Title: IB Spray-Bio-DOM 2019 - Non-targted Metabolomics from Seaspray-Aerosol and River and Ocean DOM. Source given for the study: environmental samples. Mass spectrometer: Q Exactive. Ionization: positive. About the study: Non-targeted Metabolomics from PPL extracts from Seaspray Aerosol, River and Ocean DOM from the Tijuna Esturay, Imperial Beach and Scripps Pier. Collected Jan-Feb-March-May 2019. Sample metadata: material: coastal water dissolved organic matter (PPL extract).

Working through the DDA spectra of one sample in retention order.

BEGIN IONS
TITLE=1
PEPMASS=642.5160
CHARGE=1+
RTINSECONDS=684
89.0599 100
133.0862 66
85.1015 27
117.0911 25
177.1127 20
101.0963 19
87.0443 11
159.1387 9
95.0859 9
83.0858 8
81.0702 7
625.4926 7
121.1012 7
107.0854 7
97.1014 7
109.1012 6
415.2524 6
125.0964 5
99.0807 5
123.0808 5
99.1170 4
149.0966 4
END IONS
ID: Assigned ions: 89.0599 C4H9O2+, 85.1015 C6H13+. C33H72NO10+; most likely C33H68O10 as [M+NH4]+. No structure assigned. Likely class: Organooxygen compounds. Confidence 0.96.
Candidates for C33H68O10 [M+NH4]+, with the chance of each: CCCCCCCCCCCCCCCOCCOCCOCCOCCOCCOCCOCCOCCOCCO (48%); other (52%)

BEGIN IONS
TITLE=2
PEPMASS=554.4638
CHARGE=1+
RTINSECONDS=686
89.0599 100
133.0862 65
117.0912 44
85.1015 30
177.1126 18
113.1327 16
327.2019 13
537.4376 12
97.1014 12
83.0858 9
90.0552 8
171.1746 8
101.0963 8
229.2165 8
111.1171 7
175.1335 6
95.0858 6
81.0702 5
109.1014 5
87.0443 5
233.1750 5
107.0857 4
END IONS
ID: Composition C29H64NO8+; not identified further. Likely class: Organooxygen compounds. Confidence 0.99.

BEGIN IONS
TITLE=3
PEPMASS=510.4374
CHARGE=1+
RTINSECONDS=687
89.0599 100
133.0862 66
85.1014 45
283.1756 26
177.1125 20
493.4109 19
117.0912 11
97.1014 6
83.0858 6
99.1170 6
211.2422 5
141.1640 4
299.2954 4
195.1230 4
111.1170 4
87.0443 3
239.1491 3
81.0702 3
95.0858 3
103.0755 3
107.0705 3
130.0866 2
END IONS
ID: Fragment formulas: 493.4109 C27H57O7+, 283.1756 C12H27O7+, 117.0912 C6H13O2+, 97.1014 C7H13+, 85.1014 C6H13+, 83.0858 C6H11+. C27H60NO7+; most likely C27H56O7 as [M+NH4]+. No structure assigned. Likely class: Organooxygen compounds. Confidence 0.98.
Candidates for C27H56O7 [M+NH4]+, with the chance of each: CCCCCCCCCCCCCCCOCCOCCOCCOCCOCCOCCO (50%); other (50%)

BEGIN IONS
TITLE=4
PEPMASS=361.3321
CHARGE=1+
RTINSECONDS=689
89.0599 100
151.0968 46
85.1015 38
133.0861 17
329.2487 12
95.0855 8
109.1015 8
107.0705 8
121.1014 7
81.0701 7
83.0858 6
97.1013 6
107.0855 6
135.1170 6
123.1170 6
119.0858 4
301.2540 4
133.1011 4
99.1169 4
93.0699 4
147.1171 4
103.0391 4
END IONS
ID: Fragment formulas: 151.0968 C6H15O4+, 109.1015 C8H13+, 95.0855 C7H11+, 85.1015 C6H13+. C21H45O4+; most likely C21H44O4 as [M+H]+. No structure assigned. Confidence 0.97.
Candidates for C21H44O4 [M+H]+, with the chance of each: 2-[2-(2-pentadecoxyethoxy)ethoxy]ethanol, CCCCCCCCCCCCCCCOCCOCCOCCO (37%); other (63%)

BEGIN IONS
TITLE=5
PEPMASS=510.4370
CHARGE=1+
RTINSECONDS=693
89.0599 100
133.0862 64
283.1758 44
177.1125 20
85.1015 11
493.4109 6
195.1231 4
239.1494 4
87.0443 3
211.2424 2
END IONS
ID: Assigned ions: 493.4109 C27H57O7+, 283.1758 C12H27O7+, 195.1231 C8H19O5+, 85.1015 C6H13+. C27H60NO7+; most likely C27H56O7 as [M+NH4]+. No structure assigned. Likely class: Organooxygen compounds. Confidence 0.98.
Candidates for C27H56O7 [M+NH4]+, with the chance of each: CCCCCCCCCCCCCCCOCCOCCOCCOCCOCCOCCO (50%); other (50%)
